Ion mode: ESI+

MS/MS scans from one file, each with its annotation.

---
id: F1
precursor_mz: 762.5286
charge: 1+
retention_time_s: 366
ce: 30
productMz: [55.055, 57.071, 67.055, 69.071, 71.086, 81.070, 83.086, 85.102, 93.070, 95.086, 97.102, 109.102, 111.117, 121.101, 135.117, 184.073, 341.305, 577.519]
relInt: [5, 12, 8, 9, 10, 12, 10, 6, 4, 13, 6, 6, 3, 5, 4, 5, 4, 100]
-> Main product ions: 577.519 C37H69O4+, 95.086 C7H11+. Fragments are those of a phosphatidylserine. Mass fits PS 34:1, C40H76NO10P, as [M+H]+.

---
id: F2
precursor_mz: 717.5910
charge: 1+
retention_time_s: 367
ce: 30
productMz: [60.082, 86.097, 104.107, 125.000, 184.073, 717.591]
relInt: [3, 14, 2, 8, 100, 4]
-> Fragment formulas: 184.073 C5H15NO4P+, 125.000 C2H6O4P+, 86.097 C5H12N+. Level 3: SM 35:1;O2 | C40H81N2O6P | [M+H]+. Only the total of carbons and double bonds is known.

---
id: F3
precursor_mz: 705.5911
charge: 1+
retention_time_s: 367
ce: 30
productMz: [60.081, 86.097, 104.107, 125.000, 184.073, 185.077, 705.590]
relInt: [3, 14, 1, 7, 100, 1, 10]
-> [M+H]+ of SM 34:0;O2, C39H81N2O6P (rule-based lipid annotation). Sum composition; the individual chains are not resolved.

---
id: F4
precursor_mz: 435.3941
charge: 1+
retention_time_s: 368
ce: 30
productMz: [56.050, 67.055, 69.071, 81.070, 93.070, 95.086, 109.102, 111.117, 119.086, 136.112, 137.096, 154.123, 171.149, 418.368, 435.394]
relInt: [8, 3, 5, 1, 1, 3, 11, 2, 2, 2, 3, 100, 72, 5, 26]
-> Ion formula C27H51N2O2+; adduct and structure open.

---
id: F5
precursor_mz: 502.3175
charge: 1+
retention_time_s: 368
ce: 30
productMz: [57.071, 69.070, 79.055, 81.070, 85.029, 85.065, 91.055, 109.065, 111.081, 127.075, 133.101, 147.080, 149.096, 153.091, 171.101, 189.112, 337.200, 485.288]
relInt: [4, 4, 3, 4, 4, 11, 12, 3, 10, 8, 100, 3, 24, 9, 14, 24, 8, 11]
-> C29H40O6, [M+NH4]+: CCCc1ccc(C2OC(C(O)CO)C3OC(c4ccc(CCC)cc4)OC(CCC)C3O2)cc1 or an isomer (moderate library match).

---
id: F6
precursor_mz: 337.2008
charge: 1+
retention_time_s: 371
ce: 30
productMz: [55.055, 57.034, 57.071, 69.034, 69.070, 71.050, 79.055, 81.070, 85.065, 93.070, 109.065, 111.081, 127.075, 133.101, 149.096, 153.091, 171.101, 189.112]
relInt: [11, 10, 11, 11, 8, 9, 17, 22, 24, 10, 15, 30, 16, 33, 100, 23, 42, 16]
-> Ion C19H29O5+, likely [M+H]+ of C19H28O5; structure open.

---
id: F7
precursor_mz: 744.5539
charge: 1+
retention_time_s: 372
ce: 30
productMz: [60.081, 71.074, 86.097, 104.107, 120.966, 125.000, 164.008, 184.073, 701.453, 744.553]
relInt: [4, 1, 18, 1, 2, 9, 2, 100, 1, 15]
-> Peaks explained: 184.073 C5H15NO4P+, 125.000 C2H6O4P+, 86.097 C5H12N+. Ion formula C41H79NO8P+; adduct and structure open. Class: Glycerophospholipids.

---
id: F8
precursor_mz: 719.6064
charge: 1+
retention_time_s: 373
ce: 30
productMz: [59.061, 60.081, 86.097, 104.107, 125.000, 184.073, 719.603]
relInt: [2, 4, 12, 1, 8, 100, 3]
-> Assigned ions: 184.073 C5H15NO4P+, 86.097 C5H12N+. Lipid: SM 35:0;O2 (C40H83N2O6P, [M+H]+). Sum composition; the individual chains are not resolved.

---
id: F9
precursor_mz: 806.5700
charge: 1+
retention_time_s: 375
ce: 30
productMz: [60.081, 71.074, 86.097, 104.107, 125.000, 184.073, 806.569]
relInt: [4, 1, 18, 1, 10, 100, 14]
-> Fragment formulas: 184.073 C5H15NO4P+, 125.000 C2H6O4P+, 86.097 C5H12N+, 60.081 C3H10N+. Fragments are those of a phosphatidylcholine. Mass fits PC 38:6, C46H80NO8P, as [M+H]+.

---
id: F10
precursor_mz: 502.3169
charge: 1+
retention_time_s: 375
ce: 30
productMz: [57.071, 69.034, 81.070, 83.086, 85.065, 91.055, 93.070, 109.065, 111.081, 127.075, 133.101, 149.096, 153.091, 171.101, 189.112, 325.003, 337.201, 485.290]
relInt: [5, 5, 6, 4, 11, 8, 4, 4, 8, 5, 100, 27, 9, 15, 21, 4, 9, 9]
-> [M+NH4]+ of C29H40O6; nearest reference CCCc1ccc(C2OC(C(O)CO)C3OC(c4ccc(CCC)cc4)OC(CCC)C3O2)cc1, or a close isomer.

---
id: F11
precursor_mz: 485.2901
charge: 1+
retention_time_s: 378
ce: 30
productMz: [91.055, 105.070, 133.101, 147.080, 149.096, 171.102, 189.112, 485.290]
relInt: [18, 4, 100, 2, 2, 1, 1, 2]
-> Assigned ions: 133.101 C10H13+, 91.055 C7H7+. Ion formula C29H41O6+; adduct and structure open. Class: Benzene and substituted derivatives.

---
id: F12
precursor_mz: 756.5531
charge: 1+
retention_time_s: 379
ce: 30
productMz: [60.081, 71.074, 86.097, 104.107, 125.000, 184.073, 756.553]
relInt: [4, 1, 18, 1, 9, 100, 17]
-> phosphatidylcholine; PC 34:3; C42H78NO8P; [M+H]+. Only the total of carbons and double bonds is known.

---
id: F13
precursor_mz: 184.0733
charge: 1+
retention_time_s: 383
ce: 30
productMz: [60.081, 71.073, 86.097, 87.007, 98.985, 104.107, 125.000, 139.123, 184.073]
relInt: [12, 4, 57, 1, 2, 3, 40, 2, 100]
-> Fragment formulas: 125.000 C2H6O4P+, 86.097 C5H12N+. Ion formula C5H15NO4P+; adduct and structure open. Possibly formed in the source.

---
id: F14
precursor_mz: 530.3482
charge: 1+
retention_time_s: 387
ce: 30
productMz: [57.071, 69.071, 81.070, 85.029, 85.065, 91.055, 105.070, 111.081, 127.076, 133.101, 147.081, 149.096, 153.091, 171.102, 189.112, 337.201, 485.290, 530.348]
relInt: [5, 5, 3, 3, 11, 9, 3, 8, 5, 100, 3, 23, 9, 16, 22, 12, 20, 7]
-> Ion C31H48NO6+, likely [M+NH4]+ of C31H44O6; structure open. Class: Benzene and substituted derivatives.

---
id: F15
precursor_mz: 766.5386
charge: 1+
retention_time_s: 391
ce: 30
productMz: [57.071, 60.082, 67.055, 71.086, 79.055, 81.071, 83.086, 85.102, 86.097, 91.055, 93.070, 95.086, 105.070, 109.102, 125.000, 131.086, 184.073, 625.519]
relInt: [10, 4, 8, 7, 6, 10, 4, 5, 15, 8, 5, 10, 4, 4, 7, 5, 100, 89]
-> Fragments: 184.073 C5H15NO4P+, 95.086 C7H11+, 86.097 C5H12N+, 81.071 C6H9+, 67.055 C5H7+, 57.071 C4H9+. Ion formula C43H77NO8P+; adduct and structure open.

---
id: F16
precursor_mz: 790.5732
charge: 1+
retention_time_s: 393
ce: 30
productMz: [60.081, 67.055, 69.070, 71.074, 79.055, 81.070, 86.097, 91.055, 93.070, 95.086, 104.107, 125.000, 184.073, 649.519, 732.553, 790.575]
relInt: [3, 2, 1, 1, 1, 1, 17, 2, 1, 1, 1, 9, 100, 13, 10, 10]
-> ether phosphatidylcholine; PC O-38:7; C46H80NO7P; [M+H]+.

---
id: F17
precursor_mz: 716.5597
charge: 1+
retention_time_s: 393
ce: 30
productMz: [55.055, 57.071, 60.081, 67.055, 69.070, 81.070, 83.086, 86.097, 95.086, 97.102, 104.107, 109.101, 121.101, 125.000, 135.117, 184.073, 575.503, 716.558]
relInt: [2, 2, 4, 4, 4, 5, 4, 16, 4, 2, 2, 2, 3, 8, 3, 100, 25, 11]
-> Level 3: PC O-32:2 | C40H78NO7P | [M+H]+. Only the total of carbons and double bonds is known.

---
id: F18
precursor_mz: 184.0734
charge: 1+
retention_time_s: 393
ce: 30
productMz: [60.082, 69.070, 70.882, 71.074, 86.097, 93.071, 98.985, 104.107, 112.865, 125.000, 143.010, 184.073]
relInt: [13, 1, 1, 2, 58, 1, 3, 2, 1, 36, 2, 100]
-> Fragments: 125.000 C2H6O4P+, 98.985 H4O4P+, 86.097 C5H12N+, 60.082 C3H10N+. Ion formula C5H15NO4P+; adduct and structure open. Possibly formed in the source.

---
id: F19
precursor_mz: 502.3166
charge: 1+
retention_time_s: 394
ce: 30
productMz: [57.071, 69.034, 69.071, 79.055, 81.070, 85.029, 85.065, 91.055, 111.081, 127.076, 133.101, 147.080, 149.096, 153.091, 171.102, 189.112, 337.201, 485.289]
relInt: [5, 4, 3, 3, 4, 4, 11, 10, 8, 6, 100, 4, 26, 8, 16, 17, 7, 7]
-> C29H40O6, [M+NH4]+: CCCc1ccc(C2OC(C(O)CO)C3OC(c4ccc(CCC)cc4)OC(CCC)C3O2)cc1 or an isomer (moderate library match).

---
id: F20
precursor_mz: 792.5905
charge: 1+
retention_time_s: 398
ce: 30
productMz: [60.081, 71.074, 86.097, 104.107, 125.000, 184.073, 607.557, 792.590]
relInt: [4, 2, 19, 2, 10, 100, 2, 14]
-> ether phosphatidylcholine; PC O-38:6; C46H82NO7P; [M+H]+. Only the total of carbons and double bonds is known.

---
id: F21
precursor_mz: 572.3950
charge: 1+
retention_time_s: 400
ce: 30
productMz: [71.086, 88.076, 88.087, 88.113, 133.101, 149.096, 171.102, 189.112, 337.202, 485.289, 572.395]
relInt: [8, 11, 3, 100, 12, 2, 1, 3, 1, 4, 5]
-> Peaks explained: 133.101 C10H13+, 88.113 C5H14N+, 88.076 C4H10NO+, 71.086 C5H11+. Precursor ion composition C34H54NO6+; no structure assigned.

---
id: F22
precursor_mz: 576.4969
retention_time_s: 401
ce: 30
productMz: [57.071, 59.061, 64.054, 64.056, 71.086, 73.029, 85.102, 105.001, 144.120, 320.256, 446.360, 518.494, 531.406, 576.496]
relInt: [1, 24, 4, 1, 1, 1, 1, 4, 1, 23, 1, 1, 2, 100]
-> Not annotated.

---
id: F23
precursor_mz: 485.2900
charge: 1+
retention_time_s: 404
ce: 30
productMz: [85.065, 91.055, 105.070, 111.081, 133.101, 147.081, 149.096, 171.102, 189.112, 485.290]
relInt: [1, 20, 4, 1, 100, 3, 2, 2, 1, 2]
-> [M+H]+ of C29H40O6; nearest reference CCCc1ccc(C2OC(C(O)CO)C3OC(c4ccc(CCC)cc4)OC(CCC)C3O2)cc1, or a close isomer. Class: Benzenoids > Benzene and substituted derivatives.

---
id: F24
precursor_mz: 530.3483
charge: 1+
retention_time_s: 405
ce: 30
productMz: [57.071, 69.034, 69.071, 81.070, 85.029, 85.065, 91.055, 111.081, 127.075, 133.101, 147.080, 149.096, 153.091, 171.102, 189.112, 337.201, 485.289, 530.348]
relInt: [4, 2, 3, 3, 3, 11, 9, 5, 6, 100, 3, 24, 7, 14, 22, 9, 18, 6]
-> Fragment formulas: 149.096 C10H13O+, 133.101 C10H13+. Ion C31H48NO6+, likely [M+NH4]+ of C31H44O6; structure open. Class: Benzene and substituted derivatives.

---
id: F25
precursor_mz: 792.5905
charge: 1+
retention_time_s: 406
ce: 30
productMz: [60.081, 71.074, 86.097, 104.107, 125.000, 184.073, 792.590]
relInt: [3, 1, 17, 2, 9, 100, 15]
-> Level 3: PC O-38:6 | C46H82NO7P | [M+H]+. Only the total of carbons and double bonds is known.

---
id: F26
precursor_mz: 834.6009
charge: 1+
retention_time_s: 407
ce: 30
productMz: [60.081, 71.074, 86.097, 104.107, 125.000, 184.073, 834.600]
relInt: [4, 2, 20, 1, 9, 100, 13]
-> PC 40:6, C48H84NO8P, [M+H]+; phosphatidylcholine by its class-specific fragments.

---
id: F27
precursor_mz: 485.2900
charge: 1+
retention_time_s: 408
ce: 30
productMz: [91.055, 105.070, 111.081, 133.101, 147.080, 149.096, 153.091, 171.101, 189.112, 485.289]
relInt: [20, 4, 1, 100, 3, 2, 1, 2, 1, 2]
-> Main product ions: 147.080 C10H11O+, 133.101 C10H13+, 105.070 C8H9+, 91.055 C7H7+. Level 3: C29H40O6 | [M+H]+ | CCCc1ccc(C2OC(C(O)CO)C3OC(c4ccc(CCC)cc4)OC(CCC)C3O2)cc1 or isomer. (Benzenoids / Benzene and substituted derivatives) May be an in-source fragment of F24.

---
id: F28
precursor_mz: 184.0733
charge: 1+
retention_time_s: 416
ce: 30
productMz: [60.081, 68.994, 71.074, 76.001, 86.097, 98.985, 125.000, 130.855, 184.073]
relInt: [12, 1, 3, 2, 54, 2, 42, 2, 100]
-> Peaks explained: 125.000 C2H6O4P+, 98.985 H4O4P+, 86.097 C5H12N+, 60.081 C3H10N+. Ion formula C5H15NO4P+; adduct and structure open. Possibly formed in the source.

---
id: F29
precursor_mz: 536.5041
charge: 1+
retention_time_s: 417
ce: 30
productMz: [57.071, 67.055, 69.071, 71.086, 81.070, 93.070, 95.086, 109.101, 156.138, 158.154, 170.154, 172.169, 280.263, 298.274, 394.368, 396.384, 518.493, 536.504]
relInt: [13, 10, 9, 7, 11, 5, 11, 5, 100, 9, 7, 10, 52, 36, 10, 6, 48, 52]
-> Ion formula C34H66NO3+; adduct and structure open.
